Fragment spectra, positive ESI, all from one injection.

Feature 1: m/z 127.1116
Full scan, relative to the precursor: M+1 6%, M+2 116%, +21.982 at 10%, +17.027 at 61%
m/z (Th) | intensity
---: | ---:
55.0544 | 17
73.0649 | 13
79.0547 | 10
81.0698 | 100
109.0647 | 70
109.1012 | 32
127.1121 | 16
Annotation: The ion is C8H15O+. Possibly formed in the source. Retention 19.9 min. Energy setting: 40.
Peak assignments: m/z 127.1121 precursor | m/z 109.1012 C8H13+ | m/z 81.0698 C6H9+ | m/z 79.0547 C6H7+ | m/z 73.0649 C4H9O+ | m/z 55.0544 C4H7+

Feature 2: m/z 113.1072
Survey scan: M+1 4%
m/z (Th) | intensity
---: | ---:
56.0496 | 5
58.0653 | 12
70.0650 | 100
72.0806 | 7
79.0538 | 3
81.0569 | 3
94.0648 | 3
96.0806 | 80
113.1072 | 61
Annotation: The ion is C6H13N2+. Retention 19.9 min. Energy setting: 40.
Peak assignments: m/z 113.1072 precursor | m/z 96.0806 C6H10N+ | m/z 72.0806 C4H10N+ | m/z 70.0650 C4H8N+ | m/z 58.0653 C3H8N+ | m/z 56.0496 C3H6N+

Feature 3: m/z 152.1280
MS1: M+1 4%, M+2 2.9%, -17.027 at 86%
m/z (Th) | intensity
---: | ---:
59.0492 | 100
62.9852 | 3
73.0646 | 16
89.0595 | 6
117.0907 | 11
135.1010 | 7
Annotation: Likely formula C6H14O3 ([M+NH4]+, ion C6H18NO3+). Class: Organooxygen compounds. Retention 19.9 min. Energy setting: 40.
Peak assignments: m/z 135.1010 C6H15O3+ | m/z 117.0907 C6H13O2+ | m/z 89.0595 C4H9O2+ | m/z 73.0646 C4H9O+ | m/z 59.0492 C3H7O+

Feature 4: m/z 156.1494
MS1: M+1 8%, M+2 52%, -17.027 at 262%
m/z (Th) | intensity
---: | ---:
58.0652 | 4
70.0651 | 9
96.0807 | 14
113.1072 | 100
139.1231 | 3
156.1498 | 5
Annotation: Likely formula C8H17N3 ([M+H]+, ion C8H18N3+). Retention 19.9 min. Energy setting: 40.
Possible structures for C8H17N3 [M+H]+ (probability): 1-[2-(aziridin-1-yl)ethyl]piperazine, C1CN(CCN2CC2)CCN1 0.10 | other 0.90
Peak assignments: m/z 156.1498 precursor | m/z 113.1072 C6H13N2+ | m/z 96.0807 C6H10N+ | m/z 70.0651 C4H8N+

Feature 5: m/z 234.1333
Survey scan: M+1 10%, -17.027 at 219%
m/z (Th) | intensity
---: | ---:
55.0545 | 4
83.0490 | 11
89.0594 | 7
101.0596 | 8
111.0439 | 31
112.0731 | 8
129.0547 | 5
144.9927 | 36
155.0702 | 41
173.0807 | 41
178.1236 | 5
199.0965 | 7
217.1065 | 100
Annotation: The ion is C10H20NO5+. Retention 19.9 min. Energy setting: 40.
Peak assignments: m/z 217.1065 C10H17O5+ | m/z 199.0965 C10H15O4+ | m/z 173.0807 C8H13O4+ | m/z 155.0702 C8H11O3+ | m/z 129.0547 C6H9O3+ | m/z 111.0439 C6H7O2+ | m/z 101.0596 C5H9O2+ | m/z 89.0594 C4H9O2+ | m/z 83.0490 C5H7O+ | m/z 55.0545 C4H7+

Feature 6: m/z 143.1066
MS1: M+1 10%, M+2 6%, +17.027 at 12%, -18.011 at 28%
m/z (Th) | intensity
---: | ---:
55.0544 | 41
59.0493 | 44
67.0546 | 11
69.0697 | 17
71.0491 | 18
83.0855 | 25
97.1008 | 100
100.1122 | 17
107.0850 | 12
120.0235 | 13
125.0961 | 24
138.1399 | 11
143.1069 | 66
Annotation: Likely formula C8H14O2 ([M+H]+, ion C8H15O2+). Retention 19.9 min. Energy setting: 40.
Peak assignments: m/z 143.1069 precursor | m/z 125.0961 C8H13O+ | m/z 107.0850 C8H11+ | m/z 97.1008 C7H13+ | m/z 83.0855 C6H11+ | m/z 71.0491 C4H7O+ | m/z 69.0697 C5H9+ | m/z 67.0546 C5H7+ | m/z 59.0493 C3H7O+ | m/z 55.0544 C4H7+

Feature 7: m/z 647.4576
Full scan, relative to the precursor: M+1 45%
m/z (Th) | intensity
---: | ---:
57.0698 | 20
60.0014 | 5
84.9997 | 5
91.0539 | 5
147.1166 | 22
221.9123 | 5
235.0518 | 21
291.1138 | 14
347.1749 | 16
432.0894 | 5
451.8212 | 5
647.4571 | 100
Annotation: Likely formula C42H63O3P ([M+H]+, ion C42H64O3P+). Class: Benzene and substituted derivatives. Retention 19.9 min. Energy setting: 40.
Possible structures for C42H63O3P [M+H]+ (probability): Irgafos 168, CC(C)(C)c1ccc(OP(Oc2ccc(C(C)(C)C)cc2C(C)(C)C)Oc2ccc(C(C)(C)C)cc2C(C)(C)C)c(C(C)(C)C)c1 0.30 | tris(3,5-ditert-butylphenyl) phosphite, CC(C)(C)c1cc(OP(Oc2cc(C(C)(C)C)cc(C(C)(C)C)c2)Oc2cc(C(C)(C)C)cc(C(C)(C)C)c2)cc(C(C)(C)C)c1 0.07 | other 0.63
Peak assignments: m/z 647.4571 precursor | m/z 291.1138 C16H20O3P+ | m/z 235.0518 C12H12O3P+ | m/z 147.1166 C11H15+ | m/z 91.0539 C7H7+ | m/z 57.0698 C4H9+

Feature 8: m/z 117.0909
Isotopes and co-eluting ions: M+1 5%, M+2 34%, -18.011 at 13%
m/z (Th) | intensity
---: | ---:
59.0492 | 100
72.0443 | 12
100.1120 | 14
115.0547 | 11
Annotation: The ion is C6H13O2+. Retention 19.9 min. Energy setting: 40.
Peak assignments: m/z 59.0492 C3H7O+

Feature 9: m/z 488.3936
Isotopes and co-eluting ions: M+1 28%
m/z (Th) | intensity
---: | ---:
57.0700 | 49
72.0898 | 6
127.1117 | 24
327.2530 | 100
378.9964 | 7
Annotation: Ion formula probably C27H54NO6+. Retention 19.9 min. Energy setting: 40.
Peak assignments: m/z 327.2530 C19H35O4+ | m/z 127.1117 C8H15O+ | m/z 57.0700 C4H9+

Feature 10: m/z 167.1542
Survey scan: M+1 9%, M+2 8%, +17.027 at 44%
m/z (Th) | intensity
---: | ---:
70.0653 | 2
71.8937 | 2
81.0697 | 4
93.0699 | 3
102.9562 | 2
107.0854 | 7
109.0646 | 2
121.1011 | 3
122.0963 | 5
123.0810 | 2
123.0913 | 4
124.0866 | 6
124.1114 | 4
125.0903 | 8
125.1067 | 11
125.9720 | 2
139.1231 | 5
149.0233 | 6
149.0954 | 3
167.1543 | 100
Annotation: The ion is C10H19N2+. Retention 19.9 min. Energy setting: 40.
Peak assignments: m/z 167.1543 precursor | m/z 139.1231 C8H15N2+ | m/z 125.1067 C7H13N2+ | m/z 124.1114 C8H14N+ | m/z 123.0913 C7H11N2+ | m/z 122.0963 C8H12N+ | m/z 121.1011 C9H13+ | m/z 107.0854 C8H11+ | m/z 93.0699 C7H9+ | m/z 81.0697 C6H9+ | m/z 70.0653 C4H8N+

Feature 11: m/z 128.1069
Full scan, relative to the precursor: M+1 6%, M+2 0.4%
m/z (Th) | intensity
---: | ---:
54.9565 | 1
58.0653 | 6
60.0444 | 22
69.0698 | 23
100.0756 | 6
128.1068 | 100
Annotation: The ion is C7H14NO+. Retention 19.9 min. Energy setting: 40.
Peak assignments: m/z 128.1068 precursor | m/z 100.0756 C5H10NO+ | m/z 69.0698 C5H9+ | m/z 60.0444 C2H6NO+ | m/z 58.0653 C3H8N+

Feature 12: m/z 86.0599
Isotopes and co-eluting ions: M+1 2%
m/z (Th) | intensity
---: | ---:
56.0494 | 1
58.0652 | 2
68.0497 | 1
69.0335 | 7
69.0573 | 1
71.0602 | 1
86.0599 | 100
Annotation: The ion is C4H8NO+. Possibly formed in the source. Retention 19.9 min. Energy setting: 40.
Peak assignments: m/z 86.0599 precursor | m/z 69.0335 C4H5O+ | m/z 68.0497 C4H6N+ | m/z 58.0652 C3H8N+ | m/z 56.0494 C3H6N+

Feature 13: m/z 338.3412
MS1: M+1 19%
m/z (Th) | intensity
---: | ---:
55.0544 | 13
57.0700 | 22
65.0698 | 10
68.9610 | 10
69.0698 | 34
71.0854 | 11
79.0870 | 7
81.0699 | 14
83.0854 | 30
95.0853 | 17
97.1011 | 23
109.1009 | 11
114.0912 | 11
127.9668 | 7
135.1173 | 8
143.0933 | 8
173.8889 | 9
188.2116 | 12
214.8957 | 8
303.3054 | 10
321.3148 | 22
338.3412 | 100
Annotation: The ion is C22H44NO+. Retention 19.9 min. Energy setting: 40.
Peak assignments: m/z 338.3412 precursor | m/z 321.3148 C22H41O+ | m/z 135.1173 C10H15+ | m/z 114.0912 C6H12NO+ | m/z 109.1009 C8H13+ | m/z 97.1011 C7H13+ | m/z 95.0853 C7H11+ | m/z 83.0854 C6H11+ | m/z 81.0699 C6H9+ | m/z 71.0854 C5H11+ | m/z 69.0698 C5H9+ | m/z 57.0700 C4H9+ | m/z 55.0544 C4H7+

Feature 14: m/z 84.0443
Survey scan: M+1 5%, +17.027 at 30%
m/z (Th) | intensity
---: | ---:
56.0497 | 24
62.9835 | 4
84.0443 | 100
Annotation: The ion is C4H6NO+. Possibly formed in the source. Retention 19.9 min. Energy setting: 40.
Peak assignments: m/z 84.0443 precursor | m/z 56.0497 C3H6N+

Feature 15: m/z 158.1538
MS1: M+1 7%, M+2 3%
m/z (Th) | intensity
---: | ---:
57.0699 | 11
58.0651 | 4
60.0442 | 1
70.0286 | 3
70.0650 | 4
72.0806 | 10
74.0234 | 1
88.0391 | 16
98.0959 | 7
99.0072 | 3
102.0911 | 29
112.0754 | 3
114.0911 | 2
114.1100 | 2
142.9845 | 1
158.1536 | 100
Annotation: The ion is C9H20NO+. Retention 20.0 min. Energy setting: 40.
Peak assignments: m/z 158.1536 precursor | m/z 114.0911 C6H12NO+ | m/z 102.0911 C5H12NO+ | m/z 98.0959 C6H12N+ | m/z 72.0806 C4H10N+ | m/z 70.0650 C4H8N+ | m/z 58.0651 C3H8N+ | m/z 57.0699 C4H9+

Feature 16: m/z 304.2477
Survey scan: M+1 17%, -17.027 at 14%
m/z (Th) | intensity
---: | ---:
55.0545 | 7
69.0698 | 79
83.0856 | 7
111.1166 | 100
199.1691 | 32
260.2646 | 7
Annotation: The ion is C16H34NO4+. Class: Carboxylic acids and derivatives. Retention 20.0 min. Energy setting: 40.
Peak assignments: m/z 199.1691 C12H23O2+ | m/z 111.1166 C8H15+ | m/z 83.0856 C6H11+ | m/z 69.0698 C5H9+ | m/z 55.0545 C4H7+

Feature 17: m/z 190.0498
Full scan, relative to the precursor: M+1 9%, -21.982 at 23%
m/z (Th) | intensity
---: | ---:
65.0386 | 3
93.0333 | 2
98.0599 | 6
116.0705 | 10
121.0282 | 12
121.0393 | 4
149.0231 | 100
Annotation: Ion formula probably C10H8NO3+. Retention 20.0 min. Energy setting: 40.
Peak assignments: m/z 149.0231 C8H5O3+ | m/z 121.0282 C7H5O2+

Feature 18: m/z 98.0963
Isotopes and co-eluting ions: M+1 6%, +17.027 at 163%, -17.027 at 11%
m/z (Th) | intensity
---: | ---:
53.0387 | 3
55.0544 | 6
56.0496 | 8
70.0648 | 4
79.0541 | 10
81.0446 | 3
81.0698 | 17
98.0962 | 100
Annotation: The ion is C6H12N+. Retention 20.0 min. Energy setting: 40.
Peak assignments: m/z 98.0962 precursor | m/z 81.0698 C6H9+ | m/z 70.0648 C4H8N+ | m/z 56.0496 C3H6N+ | m/z 55.0544 C4H7+ | m/z 53.0387 C4H5+

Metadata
Instrument: Thermo Q Exactive HF-X Orbitrap
Run type: pooled QC
Method: data-dependent MS/MS, positive mode
Sample: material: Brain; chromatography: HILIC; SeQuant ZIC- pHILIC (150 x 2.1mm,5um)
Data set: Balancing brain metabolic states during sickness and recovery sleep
